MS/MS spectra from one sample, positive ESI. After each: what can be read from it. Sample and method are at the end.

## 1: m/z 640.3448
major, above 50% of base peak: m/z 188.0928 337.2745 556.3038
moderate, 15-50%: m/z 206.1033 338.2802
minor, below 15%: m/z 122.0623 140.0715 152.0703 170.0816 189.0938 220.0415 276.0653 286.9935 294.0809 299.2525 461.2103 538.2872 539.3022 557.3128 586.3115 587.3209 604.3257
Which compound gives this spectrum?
Ion C29H55NO12P+, likely [M+H]+ of C29H54NO12P; structure open. Class: Glycerophospholipids. Estimated probability 0.98. RT 397 s.
Structure candidates for C29H54NO12P [M+H]+, most likely first: CCCCCC=CCC=CCCCCCCCC(=O)OCC(O)COP(=O)(O)OCCNCC1(O)OCC(O)C(O)C1O: 0.44; CCCCCC=CCC=CCCCCCCCC(=O)OC(CO)COP(=O)(O)OCCNCC1(O)OCC(O)C(O)C1O: 0.27; Hexosyl LPE 18:2, CCCCCC=CCC=CCCCCCCCC(=O)OC(CO)COP(=O)(O)OCCNC1OC(CO)C(O)C(O)C1O: 0.06; none of these: 0.23
Fragment ions: 140.0715: C7H10NO2+; 152.0703: C8H10NO2+; 170.0816: C8H12NO3+; 188.0928: C8H14NO4+; 206.1033: C8H16NO5+; 337.2745: C21H37O3+; 539.3022: C25H48O10P+ (loss of C4H7NO2); 557.3128: C25H50O11P+ (loss of C4H5NO); 587.3209: C26H52O12P+ (loss of C3H3N); 604.3257: C29H51NO10P+ (loss of 2 H2O)

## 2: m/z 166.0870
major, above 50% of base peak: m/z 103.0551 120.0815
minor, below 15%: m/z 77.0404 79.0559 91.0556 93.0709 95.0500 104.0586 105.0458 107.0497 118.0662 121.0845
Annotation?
[M+H]+ of Phenylalanine (C9H11NO2); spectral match. NC(Cc1ccccc1)C(=O)O A positional isomer or stereoisomer could give the same spectrum. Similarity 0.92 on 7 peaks. RT 30 s.
Fragment ions: 91.0556: C7H7+ benzyl/tropylium; 93.0709: C7H9+ (loss of C2H3NO2); 95.0500: C6H7O+ (loss of C3H5NO); 103.0551: C8H7+ (loss of CH5NO2); 118.0662: C8H8N+ (loss of CH4O2); 120.0815: C8H10N+ phenylalanine immonium

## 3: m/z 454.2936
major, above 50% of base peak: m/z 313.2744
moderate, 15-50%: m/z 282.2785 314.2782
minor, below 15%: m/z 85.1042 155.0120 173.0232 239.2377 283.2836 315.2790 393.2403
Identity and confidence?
Level 3: LPE 16:0 | C21H44NO7P | [M+H]+. RT 418 s.
Fragment ions: 313.2744: C19H37O3+ (loss of C2H8NO4P)

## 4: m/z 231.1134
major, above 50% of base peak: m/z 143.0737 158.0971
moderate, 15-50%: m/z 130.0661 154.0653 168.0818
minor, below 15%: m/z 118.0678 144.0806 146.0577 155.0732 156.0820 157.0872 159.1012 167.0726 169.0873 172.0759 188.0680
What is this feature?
Level 2: Tetrahydroharman-3-carboxylic acid | C13H14N2O2 | [M+H]+ | CC1NC(C(=O)O)Cc2c1[nH]c1ccccc21. Belongs to Alkaloids and derivatives > Harmala alkaloids. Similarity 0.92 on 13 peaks. RT 114 s.
Fragment ions: 130.0661: C9H8N+ indolylmethyl (quinolinium); 143.0737: C10H9N+•; 144.0806: C10H10N+ (loss of C3H5NO2); 154.0653: C11H8N+ (loss of C2H7NO2); 156.0820: C11H10N+ (loss of C2H5NO2); 158.0971: C11H12N+ (loss of C2H3NO2); 168.0818: C12H10N+ (loss of CH5NO2)

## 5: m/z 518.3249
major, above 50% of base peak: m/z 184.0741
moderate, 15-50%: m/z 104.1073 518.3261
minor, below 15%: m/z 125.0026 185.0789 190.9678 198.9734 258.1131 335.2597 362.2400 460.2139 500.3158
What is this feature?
lysophosphatidylcholine; LPC 18:3; C26H48NO7P; [M+H]+. RT 391 s.
Fragment ions: 104.1073: C5H14NO+; 184.0741: C5H15NO4P+; 258.1131: C15H16NO3+; 500.3158: C26H47NO6P+ (loss of H2O); 518.3261: precursor

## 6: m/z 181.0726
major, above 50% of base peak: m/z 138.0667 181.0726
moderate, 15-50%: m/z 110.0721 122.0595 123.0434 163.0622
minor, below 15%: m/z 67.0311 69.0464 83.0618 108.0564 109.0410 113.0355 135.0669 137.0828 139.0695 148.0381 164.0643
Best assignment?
Theobromine, C7H8N4O2, [M+H]+, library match (level 2). SMILES Cn1cnc2c1c(=O)[nH]c(=O)n2C. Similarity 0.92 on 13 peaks. RT 38 s.
Fragment ions: 108.0564: C5H6N3+ (loss of C2H3NO2); 109.0410: C5H5N2O+ (loss of C2H4N2O); 110.0721: C5H8N3+ (loss of C2HNO2); 113.0355: C4H5N2O2+ (loss of C3H4N2); 122.0595: C5H6N4+•; 123.0434: C5H5N3O+•; 135.0669: C6H7N4+ (loss of CH2O2); 137.0828: C6H9N4+ (loss of CO2); 138.0667: C6H8N3O+ (loss of HNCO); 163.0622: C7H7N4O+ (loss of H2O); 181.0726: precursor

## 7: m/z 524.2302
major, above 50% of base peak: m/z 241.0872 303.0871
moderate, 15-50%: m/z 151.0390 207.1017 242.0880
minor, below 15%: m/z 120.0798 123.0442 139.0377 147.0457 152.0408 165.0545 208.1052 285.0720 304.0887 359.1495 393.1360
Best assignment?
No confident match or formula. RT 256 s.

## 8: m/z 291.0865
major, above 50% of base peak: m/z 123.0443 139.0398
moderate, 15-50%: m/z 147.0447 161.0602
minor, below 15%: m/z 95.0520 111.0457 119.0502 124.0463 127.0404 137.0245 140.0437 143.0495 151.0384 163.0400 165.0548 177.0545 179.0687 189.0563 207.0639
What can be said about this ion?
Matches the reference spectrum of epicatechin. Formula C15H14O6, ion [M+H]+, structure Oc1cc(O)c2c(c1)OC(c1ccc(O)c(O)c1)C(O)C2. Could also be 3`,4,4`,5,7-Pentahydroxyflavan (Oc1cc(O)c2c(c1)OC(c1ccc(O)c(O)c1)CC2O). (Phenylpropanoids and polyketides / Flavonoids). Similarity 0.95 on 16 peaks. RT 104 s.
Fragment ions: 119.0502: C8H7O+ (loss of C7H8O5); 123.0443: C7H7O2+ (loss of C8H8O4); 127.0404: C6H7O3+ (loss of C9H8O3); 137.0245: C7H5O3+ (loss of C8H10O3); 139.0398: C7H7O3+ (loss of C8H8O3); 143.0495: C10H7O+ (loss of C5H8O5); 147.0447: C9H7O2+ (loss of C6H8O4); 161.0602: C10H9O2+ (loss of C5H6O4); 163.0400: C9H7O3+ (loss of C6H8O3); 165.0548: C9H9O3+ (loss of C6H6O3); 177.0545: C10H9O3+ (loss of C5H6O3); 189.0563: C11H9O3+ (loss of C4H6O3)

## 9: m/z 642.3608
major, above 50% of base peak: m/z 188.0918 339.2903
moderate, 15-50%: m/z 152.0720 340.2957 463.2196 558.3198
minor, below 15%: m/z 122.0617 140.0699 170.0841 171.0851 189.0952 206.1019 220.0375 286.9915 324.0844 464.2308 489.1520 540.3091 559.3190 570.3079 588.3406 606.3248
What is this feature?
Not annotated. RT 418 s.

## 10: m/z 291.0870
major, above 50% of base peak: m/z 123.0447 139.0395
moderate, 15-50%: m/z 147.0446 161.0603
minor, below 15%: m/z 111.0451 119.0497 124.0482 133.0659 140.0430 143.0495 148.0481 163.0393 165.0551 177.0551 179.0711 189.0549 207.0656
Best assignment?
[M+H]+ of epicatechin (C15H14O6); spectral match. Oc1cc(O)c2c(c1)OC(c1ccc(O)c(O)c1)C(O)C2 Ambiguous: 3`,4,4`,5,7-Pentahydroxyflavan (Oc1cc(O)c2c(c1)OC(c1ccc(O)c(O)c1)CC2O) fits too. (Phenylpropanoids and polyketides / Flavonoids). RT 184 s.
Fragment ions: 111.0451: C6H7O2+ (loss of C9H8O4); 119.0497: C8H7O+ (loss of C7H8O5); 123.0447: C7H7O2+ (loss of C8H8O4); 133.0659: C9H9O+ (loss of C6H6O5); 139.0395: C7H7O3+ (loss of C8H8O3); 143.0495: C10H7O+ (loss of C5H8O5); 147.0446: C9H7O2+ (loss of C6H8O4); 161.0603: C10H9O2+ (loss of C5H6O4); 163.0393: C9H7O3+ (loss of C6H8O3); 165.0551: C9H9O3+ (loss of C6H6O3); 177.0551: C10H9O3+ (loss of C5H6O3); 179.0711: C10H11O3+ (loss of C5H4O3); 189.0549: C11H9O3+ (loss of C4H6O3); 207.0656: C11H11O4+ (loss of C4H4O2)

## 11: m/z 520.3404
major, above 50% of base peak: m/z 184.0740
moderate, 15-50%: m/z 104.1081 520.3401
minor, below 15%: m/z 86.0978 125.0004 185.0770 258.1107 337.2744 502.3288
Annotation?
lysophosphatidylcholine; LPC 18:2; C26H50NO7P; [M+H]+. RT 408 s.
Fragment ions: 104.1081: C5H14NO+; 125.0004: C2H6O4P+; 184.0740: C5H15NO4P+; 520.3401: precursor

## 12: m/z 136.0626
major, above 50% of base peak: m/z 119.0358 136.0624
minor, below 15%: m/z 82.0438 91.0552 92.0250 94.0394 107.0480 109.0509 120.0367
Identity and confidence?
[M+H]+ of Adenine (C5H5N5); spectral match. Nc1ncnc2[nH]cnc12. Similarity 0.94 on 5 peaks. RT 19 s.
Fragment ions: 92.0250: C4H2N3+ (loss of CH4N2); 109.0509: C4H5N4+ (loss of HCN); 119.0358: C5H3N4+ (loss of NH3); 136.0624: precursor

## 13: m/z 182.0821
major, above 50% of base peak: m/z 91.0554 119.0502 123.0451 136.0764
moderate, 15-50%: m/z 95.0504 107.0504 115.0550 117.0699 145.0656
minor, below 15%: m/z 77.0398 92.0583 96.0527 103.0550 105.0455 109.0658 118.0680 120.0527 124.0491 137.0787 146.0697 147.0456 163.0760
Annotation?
Putatively Tyrosine (C9H11NO3, [M+H]+): NC(Cc1ccc(O)cc1)C(=O)O. Compound class: Organic acids and derivatives / Carboxylic acids and derivatives. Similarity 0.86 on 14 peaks. RT 20 s.
Fragment ions: 77.0398: C6H5+ phenyl; 91.0554: C7H7+ benzyl/tropylium; 95.0504: C6H7O+ (loss of C3H5NO2); 103.0550: C8H7+ (loss of CH5NO3); 107.0504: C7H7O+ hydroxybenzyl; 109.0658: C7H9O+ (loss of C2H3NO2); 119.0502: C8H7O+ (loss of CH5NO2); 123.0451: C7H7O2+ (loss of C2H5NO); 136.0764: C8H10NO+ tyrosine immonium; 147.0456: C9H7O2+ (loss of H2O + NH3)

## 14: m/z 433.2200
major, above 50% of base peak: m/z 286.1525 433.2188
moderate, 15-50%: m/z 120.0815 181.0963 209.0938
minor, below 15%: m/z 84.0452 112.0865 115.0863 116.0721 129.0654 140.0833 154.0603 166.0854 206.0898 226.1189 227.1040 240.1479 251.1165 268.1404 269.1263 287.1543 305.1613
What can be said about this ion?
Ion C20H29N6O5+, likely [M+H]+ of C20H28N6O5; structure open. Class: Polypeptides. Estimated probability 0.97. RT 171 s.
Structure candidates, most likely first: N=C(N)NCCCC(NC(=O)C1CCC(=O)N1)C(=O)NC(Cc1ccccc1)C(=O)O as [M+H]+ (in silico): 0.14; Glu-Arg-Phe, NC(N)=NCCCC(NC(=O)C(N)CCC(=O)O)C(=O)NC(Cc1ccccc1)C(=O)O as [M+H-H2O]+: 0.04; none of these: 0.82
Fragment ions: 112.0865: C5H10N3+; 115.0863: C5H11N2O+; 120.0815: C8H10N+; 140.0833: C6H10N3O+; 166.0854: C7H10N4O+•; 206.0898: C5H12N5O4+; 209.0938: C10H13N2O3+; 226.1189: C10H16N3O3+; 268.1404: C11H18N5O3+ (loss of C9H11NO2); 269.1263: C11H17N4O4+ (loss of C9H12N2O); 286.1525: C11H20N5O4+ (loss of C9H9NO); 305.1613: C15H21N4O3+ (loss of C5H8N2O2); 433.2188: precursor

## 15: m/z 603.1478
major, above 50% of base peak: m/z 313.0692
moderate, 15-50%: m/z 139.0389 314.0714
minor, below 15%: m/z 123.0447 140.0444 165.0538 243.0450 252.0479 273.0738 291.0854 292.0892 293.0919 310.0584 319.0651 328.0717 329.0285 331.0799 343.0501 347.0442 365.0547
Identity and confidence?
Composition C30H28NaO12+; not identified further. Class: Flavonoids. Estimated probability 0.98. RT 185 s.
Fragment ions: 139.0389: C7H7O3+; 291.0854: C13H16NaO6+; 313.0692: C15H14NaO6+; 331.0799: C15H16NaO7+

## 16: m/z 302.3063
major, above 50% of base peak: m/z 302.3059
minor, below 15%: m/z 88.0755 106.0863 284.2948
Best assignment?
Composition C18H40NO2+; not identified further. Estimated probability 1.00. RT 386 s.
Fragment ions: 284.2948: C18H38NO+ (loss of H2O); 302.3059: precursor

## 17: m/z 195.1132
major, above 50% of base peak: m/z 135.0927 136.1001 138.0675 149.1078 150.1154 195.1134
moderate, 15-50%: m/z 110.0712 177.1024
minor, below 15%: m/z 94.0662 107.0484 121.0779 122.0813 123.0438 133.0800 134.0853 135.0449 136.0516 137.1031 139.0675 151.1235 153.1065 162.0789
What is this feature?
Ion C10H15N2O2+, likely [M+H]+ of C10H14N2O2; structure open. Class: Diazines. Estimated probability 0.96. RT 156 s.
Fragment ions: 94.0662: C6H8N+ (loss of C4H7NO2); 123.0438: C7H7O2+ (loss of C3H8N2); 135.0449: C8H7O2+ (loss of C2H8N2); 135.0927: C8H11N2+ (loss of C2H4O2); 136.1001: C8H12N2+•; 138.0675: C8H10O2+•; 149.1078: C9H13N2+ (loss of CH2O2); 150.1154: C9H14N2+•; 151.1235: C9H15N2+ (loss of CO2); 177.1024: C10H13N2O+ (loss of H2O); 195.1134: precursor

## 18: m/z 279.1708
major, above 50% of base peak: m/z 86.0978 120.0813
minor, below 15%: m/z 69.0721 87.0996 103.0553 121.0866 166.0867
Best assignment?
H-Leu-Phe-OH, C15H22N2O3, [M+H]+, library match (level 2). SMILES CC(C)CC(N)C(=O)NC(Cc1ccccc1)C(=O)O Stereochemistry is not determined. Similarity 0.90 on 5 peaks. RT 199 s.
Fragment ions: 86.0978: C5H12N+ (loss of C10H11NO3); 120.0813: C8H10N+ (loss of C7H13NO3); 166.0867: C9H12NO2+ (loss of C6H11NO)

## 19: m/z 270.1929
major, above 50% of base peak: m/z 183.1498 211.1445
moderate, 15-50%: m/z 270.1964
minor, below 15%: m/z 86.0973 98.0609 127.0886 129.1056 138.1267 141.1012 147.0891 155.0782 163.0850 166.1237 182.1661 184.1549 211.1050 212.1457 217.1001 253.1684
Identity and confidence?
Ion C12H24N5O2+, likely [M+H]+ of C12H23N5O2; structure open. Estimated probability 0.96. RT 48 s.
Structure candidates for C12H23N5O2 [M+H]+, most likely first: cyclo(L-Leu-Arg), CC(C)CC1NC(=O)C(CCCNC(=N)N)NC1=O: 0.44; CCC(C)C1NC(=O)C(CCCNC(=N)N)NC1=O (in silico): 0.07; none of these: 0.49
Fragment ions: 98.0609: C5H8NO+ (loss of C7H16N4O); 166.1237: C10H16NO+ (loss of C2H8N4O); 183.1498: C10H19N2O+ (loss of C2H5N3O); 211.1445: C11H19N2O2+ (loss of CH5N3); 270.1964: precursor

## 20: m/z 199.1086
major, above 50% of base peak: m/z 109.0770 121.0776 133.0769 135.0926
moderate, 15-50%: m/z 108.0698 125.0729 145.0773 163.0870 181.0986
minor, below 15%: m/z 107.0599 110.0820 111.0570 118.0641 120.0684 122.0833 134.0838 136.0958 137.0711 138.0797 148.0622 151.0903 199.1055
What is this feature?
Ion C9H15N2O3+, likely [M+H]+ of C9H14N2O3; structure open. Estimated probability 1.00. RT 29 s.
Structure candidates for C9H14N2O3 [M+H]+, most likely first: 2-Methyl-3-(2',3',4'-trihydroxybutyl)pyrazine, Cc1nccnc1CC(O)C(O)CO: 0.36; 4-(6-methylpyrazin-2-yl)butane-1,2,3-triol, Cc1cncc(CC(O)C(O)CO)n1: 0.17; none of these: 0.47
Fragment ions: 107.0599: C6H7N2+ (loss of C3H8O3); 109.0770: C6H9N2+ (loss of C3H6O3); 133.0769: C8H9N2+ (loss of CH6O3); 134.0838: C8H10N2+•; 135.0926: C8H11N2+ (loss of CH2O2 + H2O); 137.0711: C7H9N2O+ (loss of C2H6O2); 145.0773: C9H9N2+ (loss of 3 H2O); 163.0870: C9H11N2O+ (loss of 2 H2O); 181.0986: C9H13N2O2+ (loss of H2O)

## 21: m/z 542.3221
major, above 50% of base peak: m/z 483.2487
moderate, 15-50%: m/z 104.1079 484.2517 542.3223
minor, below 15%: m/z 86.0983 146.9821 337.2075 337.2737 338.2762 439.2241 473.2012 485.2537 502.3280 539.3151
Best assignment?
Ion C26H50NNaO7P+, likely [M+Na]+ of C26H50NO7P; structure open. Class: Glycerophospholipids. Estimated probability 0.99. RT 409 s.
Fragment ions: 104.1079: C5H14NO+; 146.9821: C2H5NaO4P+; 483.2487: C23H41NaO7P+ (loss of C3H9N)

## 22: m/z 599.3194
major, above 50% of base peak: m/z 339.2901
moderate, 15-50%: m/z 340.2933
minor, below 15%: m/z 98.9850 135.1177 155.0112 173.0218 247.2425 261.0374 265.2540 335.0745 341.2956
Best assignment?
Ion C27H52O12P+, likely [M+H]+ of C27H51O12P; structure open. Class: Glycerophospholipids. Estimated probability 0.99. RT 416 s.
Fragment ions: 98.9850: H4O4P+; 155.0112: C3H8O5P+; 265.2540: C18H33O+; 339.2901: C21H39O3+

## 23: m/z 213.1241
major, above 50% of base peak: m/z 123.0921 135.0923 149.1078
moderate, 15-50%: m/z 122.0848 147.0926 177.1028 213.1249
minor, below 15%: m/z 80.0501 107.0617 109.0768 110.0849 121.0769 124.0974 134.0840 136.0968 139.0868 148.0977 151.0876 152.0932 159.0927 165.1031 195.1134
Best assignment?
Composition C10H17N2O3+; not identified further. Class: Diazines. Estimated probability 1.00. RT 45 s.
Fragment ions: 80.0501: C5H6N+ (loss of C5H11NO3); 107.0617: C6H7N2+ (loss of C4H10O3); 109.0768: C6H9N2+ (loss of C4H8O3); 121.0769: C7H9N2+ (loss of C3H8O3); 122.0848: C7H10N2+•; 123.0921: C7H11N2+ (loss of C3H6O3); 135.0923: C8H11N2+ (loss of C2H6O3); 139.0868: C7H11N2O+ (loss of C3H6O2); 147.0926: C9H11N2+ (loss of CH6O3); 149.1078: C9H13N2+ (loss of CH2O2 + H2O); 151.0876: C8H11N2O+ (loss of C2H6O2); 159.0927: C10H11N2+ (loss of 3 H2O); 165.1031: C9H13N2O+ (loss of CH4O2); 177.1028: C10H13N2O+ (loss of 2 H2O); 195.1134: C10H15N2O2+ (loss of H2O); 213.1249: precursor

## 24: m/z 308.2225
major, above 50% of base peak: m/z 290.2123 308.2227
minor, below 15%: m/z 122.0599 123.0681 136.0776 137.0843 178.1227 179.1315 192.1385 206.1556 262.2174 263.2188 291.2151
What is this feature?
Ion C18H30NO3+, likely [M+H]+ of C18H29NO3; structure open. Estimated probability 1.00. RT 283 s.
Fragment ions: 122.0599: C7H8NO+ (loss of C11H22O2); 179.1315: C11H17NO+•; 192.1385: C12H18NO+ (loss of C6H12O2); 262.2174: C17H28NO+ (loss of CH2O2); 290.2123: C18H28NO2+ (loss of H2O); 308.2227: precursor

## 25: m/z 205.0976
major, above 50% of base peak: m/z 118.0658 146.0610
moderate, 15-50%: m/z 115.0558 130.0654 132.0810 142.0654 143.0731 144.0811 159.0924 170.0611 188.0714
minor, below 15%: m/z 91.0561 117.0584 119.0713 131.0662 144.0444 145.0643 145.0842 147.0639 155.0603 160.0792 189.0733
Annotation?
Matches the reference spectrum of Tryptophan. Formula C11H12N2O2, ion [M+H]+, structure NC(Cc1c[nH]c2ccccc12)C(=O)O. Isomers are not excluded. (Organoheterocyclic compounds > Indoles and derivatives). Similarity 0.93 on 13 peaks. RT 53 s.
Fragment ions: 117.0584: C8H7N+•; 118.0658: C8H8N+ (loss of C3H5NO2); 130.0654: C9H8N+ indolylmethyl (quinolinium); 132.0810: C9H10N+ (loss of C2H3NO2); 142.0654: C10H8N+ (loss of CH5NO2); 143.0731: C10H9N+•; 144.0811: C10H10N+ (loss of CH3NO2); 146.0610: C9H8NO+ (loss of C2H5NO); 159.0924: C10H11N2+ tryptophan immonium; 170.0611: C11H8NO+ (loss of H2O + NH3); 188.0714: C11H10NO2+ (loss of NH3)

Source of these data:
Source given for the study: food metagenome
MS platform: maXis
Food category: food_source_plant
Material: Chocolate_sweet_or_dark
Extract: ethanol-water (19:1)
Method: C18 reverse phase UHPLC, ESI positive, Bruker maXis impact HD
Setting: solid material, frozen
Data set: GFOP - Food - Beverage - Data set 1
